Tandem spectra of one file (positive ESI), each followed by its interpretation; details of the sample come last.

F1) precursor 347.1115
117.031 2 C8H5O+
136.013 11
137.019 2
137.057 1 C8H9O2+
139.000 1
145.026 10 C9H5O2+
149.057 2 C9H9O2+
150.065 1
153.017 1
154.024 3
164.008 9
165.013 1
177.053 10 C10H9O3+
182.019 29
183.023 4
197.042 100 C9H9O5+
198.046 8
200.029 3
347.112 6 precursor
Assignment: Level 3: related to the [M+H]+ ion of 2',3-Dihydroxy-4,4',6'-Trimethoxychalcone, COc1cc(O)c(C(=O)C=Cc2ccc(OC)c(O)c2)c(OC)c1, with +O (+15.9949 Da). That gives C18H18O7 ([M+H]+). The link is tentative. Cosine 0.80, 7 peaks. RT = 5.4 min

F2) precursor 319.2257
93.068 24 C7H9+
95.084 30 C7H11+
105.067 23 C8H9+
119.083 24 C9H11+
121.100 29 C9H13+
131.084 26 C10H11+
133.100 36 C10H13+
143.083 30 C11H11+
145.098 23 C11H13+
147.079 76 C10H11O+
147.114 34 C11H15+
149.093 100 C10H13O+
157.101 21 C12H13+
159.078 21 C11H11O+
161.094 21 C11H13O+
163.110 25 C11H15O+
171.078 29 C12H11O+
173.094 24 C12H13O+
185.093 35
185.131 23 C14H17+
189.126 21 C13H17O+
201.126 22 C14H17O+
213.125 33
215.141 32 C15H19O+
227.139 30
283.204 30 C20H27O+ (loss of 2 H2O)
301.214 21 C20H29O2+ (loss of H2O)
319.226 62 precursor
Assignment: The ion is C20H31O3+. RT = 5.5 min

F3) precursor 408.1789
83.083 13 C6H11+
84.043 6 C4H6NO+
116.014 37 C4H6NOS+
120.078 4
129.065 9 C5H9N2O2+
130.048 5 C5H8NO3+
142.032 10
144.008 36
159.082 63 C8H15OS+
160.085 6
162.019 100 C5H8NO3S+
162.053 5 C9H8NO2+
199.060 4
219.013 4
237.023 4
262.108 7 C11H20NO4S+
333.150 11
Assignment: C16H30N3O7S+; most likely C16H29N3O7S as [M+H]+. No structure assigned. Likely class: Carboxylic acids and derivatives. RT = 3.0 min.
Structure candidates for C16H29N3O7S [M+H]+, most likely first: CCCC(CCO)SCC(NC(=O)CCC(N)C(=O)O)C(=O)NCC(=O)O 0.30; other 0.70

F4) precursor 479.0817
85.027 4 C4H5O2+
107.049 3
107.087 2
109.026 3
133.097 5
134.104 3
135.077 3
135.114 3
137.058 3
153.015 4 C7H5O4+
153.089 2
153.125 3
159.026 3
172.104 3
173.130 3
181.047 13 C9H9O4+
210.154 3
211.163 3
257.043 3
287.054 7 C15H11O6+
303.047 100 C15H11O7+
304.050 25
305.053 5
316.146 4
317.064 48 C16H13O7+
318.066 7
319.043 4
361.022 3
Assignment: Quercetin-3-O-glucuronide, O=C(O)C1OC(Oc2c(-c3ccc(O)c(O)c3)oc3cc(O)cc(O)c3c2=O)C(O)C(O)C1O or a close isomer (C21H18O13, [M+H]+). RT = 3.8 min.
Structure candidates for C21H18O13 [M+H]+, most likely first: Quercetin-3-O-glucuronide, O=C(O)C1OC(Oc2c(-c3ccc(O)c(O)c3)oc3cc(O)cc(O)c3c2=O)C(O)C(O)C1O 0.42; other 0.58

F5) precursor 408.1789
76.019 2
83.083 12 C6H11+
84.042 6 C4H6NO+
116.014 34 C4H6NOS+
117.018 2
118.011 2
129.065 4
130.047 6 C5H8NO3+
140.034 3
141.071 3
142.029 7
144.009 37 C5H6NO2S+
145.016 2
145.058 3
159.082 45 C8H15OS+
160.086 4
161.079 3
162.020 100 C5H8NO3S+
163.016 4
164.017 6 C4H6NO6+
170.027 2
179.048 4
233.058 2
245.059 2
262.109 16 C11H20NO4S+
263.114 3
279.134 2
333.147 11 C14H25N2O5S+ (loss of C2H5NO2)
Assignment: C16H30N3O7S+; most likely C16H29N3O7S as [M+H]+. No structure assigned. Likely class: Carboxylic acids and derivatives. RT = 2.9 min.
Structure candidates for C16H29N3O7S [M+H]+, most likely first: CCCC(CCO)SCC(NC(=O)CCC(N)C(=O)O)C(=O)NCC(=O)O 0.30; other 0.70

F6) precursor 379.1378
117.032 10 C8H5O+
133.063 8 C9H9O+
145.026 53 C9H5O2+
145.059 14
146.029 8
149.058 22 C9H9O2+
159.080 9 C11H11O+
161.057 80 C10H9O2+
162.062 8
163.073 22 C10H11O2+
173.058 9 C11H9O2+
175.073 11 C11H11O2+
177.052 100 C10H9O3+
177.079 10
178.057 9
187.072 44 C12H11O2+
188.079 10
189.053 26 C11H9O3+
191.071 18
200.040 7
203.104 50 C13H15O2+
204.105 8
215.068 30 C13H11O3+
229.118 21 C15H17O2+
233.078 22 C13H13O4+
233.118 8
257.115 11 C16H17O3+
275.126 9 C16H19O4+
Assignment: The ion is C19H23O8+. RT = 3.8 min

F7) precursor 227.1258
79.053 17 C6H7+
81.069 8 C6H9+
91.052 25 C7H7+
93.068 23 C7H9+
95.046 8
105.067 33 C8H9+
107.046 15
107.084 44 C8H11+
109.064 10 C7H9O+
115.051 8 C9H7+
117.066 14
119.082 20
121.062 23 C8H9O+
121.098 19
125.057 9 C7H9O2+
129.067 11 C10H9+ (loss of C2H10O4)
130.075 9
131.083 100 C10H11+ (loss of C2H8O4)
135.078 9
137.094 11 C9H13O+ (loss of C3H6O3)
145.099 41 C11H13+ (loss of CH6O4)
149.093 87 C10H13O+ (loss of C2H6O3)
163.111 17 C11H15O+ (loss of CH2O2 + H2O)
165.087 11
167.070 13 C9H11O3+ (loss of C3H8O)
167.104 16 C10H15O2+ (piece *C1CCC(=O)C1CC=CCCO)
173.095 8 C12H13O+ (loss of 3 H2O)
191.103 20 C12H15O2+ (loss of 2 H2O)
Assignment: [M+H]+, C12H18O4, O=C(O)CC1CCC(=O)C1CC=CCCO, 12-hydroxyjasmonic acid [level 2]. Belongs to Lipids and lipid-like molecules / Fatty Acyls. RT = 3.2 min

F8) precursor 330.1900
72.080 7 C4H10N+
90.090 6 C4H12NO+
95.047 10 C6H7O+
98.059 9 C5H8NO+
109.026 32 C6H5O2+
113.058 7 C6H9O2+
121.063 40 C8H9O+
123.042 10 C7H7O2+
125.057 11 C7H9O2+
131.083 15 C10H11+
133.099 13 C10H13+
135.077 9 C9H11O+
137.057 7 C8H9O2+
147.042 8 C9H7O2+
149.058 100 C9H9O2+
149.093 16 C10H13O+
150.060 10
159.078 14 C11H11O+
161.094 21 C11H13O+
170.115 26 C9H16NO2+
177.089 64 C11H13O2+
179.103 10 C11H15O2+
183.099 6 C10H15O3+
187.073 20
205.084 31
223.094 27
294.168 16 C16H24NO4+ (loss of 2 H2O)
312.179 8 C16H26NO5+ (loss of H2O)
Assignment: C16H28NO6+; most likely C16H27NO6 as [M+H]+. No structure assigned. RT = 3.5 min

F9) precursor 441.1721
109.099 3
123.039 4
135.111 5
147.038 4
153.018 4 C7H5O4+
184.072 4
193.119 4
203.050 4
227.047 4
245.060 9 C8H14NaO7+
271.042 4
272.045 4
287.039 8 C11H11O9+
289.050 100
290.045 5
303.048 3
304.052 6
305.054 6
306.061 9
355.169 19 C16H28NaO7+ (loss of C3H2O3)
379.178 4
397.181 59 C18H30NaO8+ (loss of CO2)
398.181 14
423.162 16 C19H28NaO9+ (loss of H2O)
424.168 4
439.195 5
439.227 10
441.172 76 precursor
Assignment: C19H30NaO10+; most likely C19H30O10 as [M+Na]+. No structure assigned. RT = 4.0 min.
Structure candidates for C19H30O10 [M+Na]+, most likely first: CC(C)C1=CC(OC2OC(COC(=O)CC(=O)O)C(O)C(O)C2O)C(C)(O)CC1 0.17; C=CC(C)(O)CCC=C(C)COC1OC(COC(=O)CC(=O)O)C(O)C(O)C1O (in silico) 0.05; other 0.78

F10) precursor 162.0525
65.038 1
89.037 33 C7H5+ (loss of C2H3NO2)
90.043 5
91.053 60 C7H7+ (loss of C2HNO2)
92.056 3
115.050 3
116.047 100 C8H6N+ (loss of CH2O2)
117.055 60
118.063 55 C8H8N+ (loss of CO2)
119.066 4
123.044 3
131.036 2
132.043 3
134.057 3
144.042 41 C9H6NO+ (loss of H2O)
145.046 4
162.052 4 precursor
Assignment: The ion is C9H8NO2+. Likely class: Indoles and derivatives. RT = 3.0 min

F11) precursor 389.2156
85.026 7 C4H5O2+
95.048 30 C6H7O+
97.026 7 C5H5O2+
99.043 14 C5H7O2+
105.068 9 C8H9+
107.083 11 C8H11+
109.100 33 C8H13+
121.099 15 C9H13+
123.115 25 C9H15+
127.038 8 C6H7O3+
127.072 7
131.082 7
133.099 100 C10H13+
134.101 9
139.108 21
141.053 10 C7H9O3+
145.048 9 C6H9O4+
147.116 6 C11H15+
149.130 14 C11H17+
151.109 39 C10H15O+
153.090 56 C9H13O2+
154.091 6
161.059 10 C10H9O2+
169.121 9 C10H17O2+
173.130 37 C13H17+
191.139 32 C13H19O+
209.152 41 C13H21O2+
387.161 18
Assignment: The ion is C19H33O8+. RT = 2.8 min

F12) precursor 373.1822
105.033 5 C7H5O+
181.049 3 C9H9O4+
193.117 7 C10H18NaO2+
195.135 12
201.034 23 C6H10NaO6+
203.050 22 C6H12NaO6+
371.168 13
373.181 100 precursor
Assignment: C16H30NaO8+; most likely C16H30O8 as [M+Na]+. No structure assigned. Likely class: Fatty Acyls. RT = 2.7 min

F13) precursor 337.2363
105.069 26 C8H9+
107.084 30 C8H11+
109.099 30 C8H13+
119.084 34 C9H11+
121.099 42 C9H13+
131.083 52 C10H11+
133.098 53 C10H13+
135.115 35 C10H15+
137.093 29 C9H13O+
143.083 68 C11H11+
145.099 69 C11H13+
147.115 74 C11H15+
155.083 29 C12H11+
157.099 64 C12H13+
159.114 81 C12H15+
161.130 30 C12H17+
171.114 49 C13H15+
173.130 45 C13H17+
185.130 100 C14H17+
187.146 28 C14H19+
197.131 52
199.146 56
213.162 40
215.141 49
245.187 28 C17H25O+ (loss of C3H8O3)
255.209 76 C19H27+ (loss of CH6O4)
273.220 83 C19H29O+ (loss of CH2O2 + H2O)
275.198 30 C18H27O2+ (loss of C2H6O2)
Assignment: The ion is C20H33O4+. RT = 4.9 min

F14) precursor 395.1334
129.068 19 C10H9+
137.058 13 C8H9O2+
145.063 23 C10H9O+
148.049 13
157.062 27 C11H9O+
160.049 14
161.056 15 C10H9O2+
167.082 15 C13H11+
169.062 14 C12H9O+
171.078 13 C12H11O+
174.065 16
175.073 74 C11H11O2+
177.089 66 C11H13O2+
186.065 13
187.073 86 C12H11O2+
189.089 74 C12H13O2+
195.078 25 C14H11O+
199.072 14 C13H11O2+
201.088 100 C13H13O2+
202.092 14
203.104 16 C13H15O2+
213.089 16 C14H13O2+
214.059 14
227.104 32 C15H15O2+
229.083 21 C14H13O3+
231.099 16 C14H15O3+
255.100 27 C16H15O3+
273.110 20 C16H17O4+
Assignment: C19H23O9+; most likely C19H22O9 as [M+H]+. No structure assigned. RT = 4.5 min

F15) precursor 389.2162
93.068 9 C7H9+
95.084 8 C7H11+
99.079 11 C6H11O+
107.084 33 C8H11+
109.063 7 C7H9O+
109.099 13 C8H13+
121.062 12 C8H9O+
121.099 33 C9H13+
123.078 19 C8H11O+
125.094 9 C8H13O+
131.083 12 C10H11+
133.099 28 C10H13+
135.079 24 C9H11O+
135.114 8 C10H15+
137.094 19 C9H13O+
139.109 8 C9H15O+
147.114 16 C11H15+
149.094 100 C10H13O+
149.130 36 C11H17+
150.096 12
151.109 46 C10H15O+
153.088 24 C9H13O2+
163.146 38 C12H19+
173.130 38 C13H17+
191.141 73 C13H19O+
192.144 9
209.151 72 C13H21O2+
210.155 9
Assignment: C19H33O8+; most likely C19H32O8 as [M+H]+. No structure assigned. RT = 3.5 min

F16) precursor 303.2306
91.053 17 C7H7+
95.084 18 C7H11+
105.069 29 C8H9+
107.084 27 C8H11+
109.098 23
117.068 27 C9H9+
119.083 39 C9H11+
121.099 21 C9H13+
129.069 18 C10H9+
131.083 41 C10H11+
133.099 100 C10H13+
141.067 26 C11H9+
143.083 47 C11H11+
145.099 38 C11H13+
147.114 81 C11H15+
155.085 40 C12H11+
157.101 28 C12H13+
159.114 27 C12H15+
168.089 18
169.099 81
183.115 48
185.131 21 C14H17+
195.115 25
197.132 34
199.144 35 C15H19+
211.148 46
225.163 30 C17H21+ (loss of C3H10O2)
267.210 26 C20H27+ (loss of 2 H2O)
Assignment: The ion is C20H31O2+. RT = 5.3 min

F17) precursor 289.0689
89.037 2 C7H5+
107.046 1 C7H7O+
111.041 1 C6H7O2+
117.031 7 C8H5O+
123.042 3 C7H7O2+
135.042 15 C8H7O2+
136.046 1
139.037 2 C7H7O3+
145.026 10 C9H5O2+
153.016 100 C7H5O4+
154.019 6
163.036 37 C9H7O3+
164.041 3
179.031 3 C9H7O4+
205.046 1 C11H9O4+ (loss of C4H4O2)
271.061 1
289.070 8 precursor
Assignment: C15H12O6, seen as [M+H]+. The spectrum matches Eriodictyol, O=C1CC(c2ccc(O)c(O)c2)Oc2cc(O)cc(O)c21 (MSI level 2). The isomer O=C1c2cc(O)cc(O)c2OCC1c1ccc(O)c(O)c1 fits about as well. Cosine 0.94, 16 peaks. RT = 4.5 min

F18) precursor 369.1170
85.027 1
89.036 1
91.052 2
117.031 10 C8H5O+
133.100 2
134.036 1
145.026 58 C9H5O2+
146.030 5
147.041 2
149.058 10 C9H9O2+
149.093 1
150.061 1
153.018 1
163.107 1
177.052 100 C10H9O3+
178.056 9
179.059 1
Assignment: C17H20O9, seen as [M+H]+. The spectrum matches 4-Feruloylquinic acid, COc1cc(C=CC(=O)OC2C(O)CC(O)(C(=O)O)CC2O)ccc1O (MSI level 2). Alternative with the same formula: 3-O-Feruloylquinic acid (COc1cc(C=CC(=O)OC2CC(O)(C(=O)O)CC(O)C2O)ccc1O). Compound class: Organic oxygen compounds > Organooxygen compounds. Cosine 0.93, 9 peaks. RT = 3.4 min

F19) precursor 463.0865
287.053 100 C15H11O6+
288.056 18
289.059 2
301.069 5 C16H13O6+
302.073 1
303.048 13 C15H11O7+
304.052 1
Assignment: The ion is C21H19O12+. RT = 3.8 min.
Structure candidates, most likely first: O=C(O)C1OC(Oc2cc3c(O)cc(O)cc3[o+]c2-c2ccc(O)c(O)c2)C(O)C(O)C1O as [M]+ 0.10; O=C(O)C1OC(Oc2cc(O)c3cc(O)c(-c4ccc(O)c(O)c4)[o+]c3c2)C(O)C(O)C1O as [M]+ 0.05; Luteolin 7-glucuronide, O=C(O)C1OC(Oc2cc(O)c3c(=O)cc(-c4ccc(O)c(O)c4)oc3c2)C(O)C(O)C1O as [M+H]+ 0.04; other 0.81

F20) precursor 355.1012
117.031 4 C8H5O+
135.042 13 C8H7O2+
145.026 11 C9H5O2+
146.029 2
153.016 1
163.037 100 C9H7O3+
164.040 6
181.047 1
Assignment: Chlorogenic Acid, C16H18O9, [M+H]+, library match (level 2). SMILES O=C(C=Cc1ccc(O)c(O)c1)OC1CC(O)(C(=O)O)CC(O)C1O Ambiguous: Cryptochlorogenic acid (O=C(C=Cc1ccc(O)c(O)c1)OC1C(O)CC(O)(C(=O)O)CC1O) fits too. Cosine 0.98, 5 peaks. RT = 2.2 min

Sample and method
Source given for the study: food metagenome
MS platform: maXis
Study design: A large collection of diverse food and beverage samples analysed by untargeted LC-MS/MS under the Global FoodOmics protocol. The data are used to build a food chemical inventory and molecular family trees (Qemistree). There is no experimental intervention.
Sample metadata: method: dilution 1x; material: Mediterranean Oregano Leaves
Title: GFOP - subsets - Qemistree
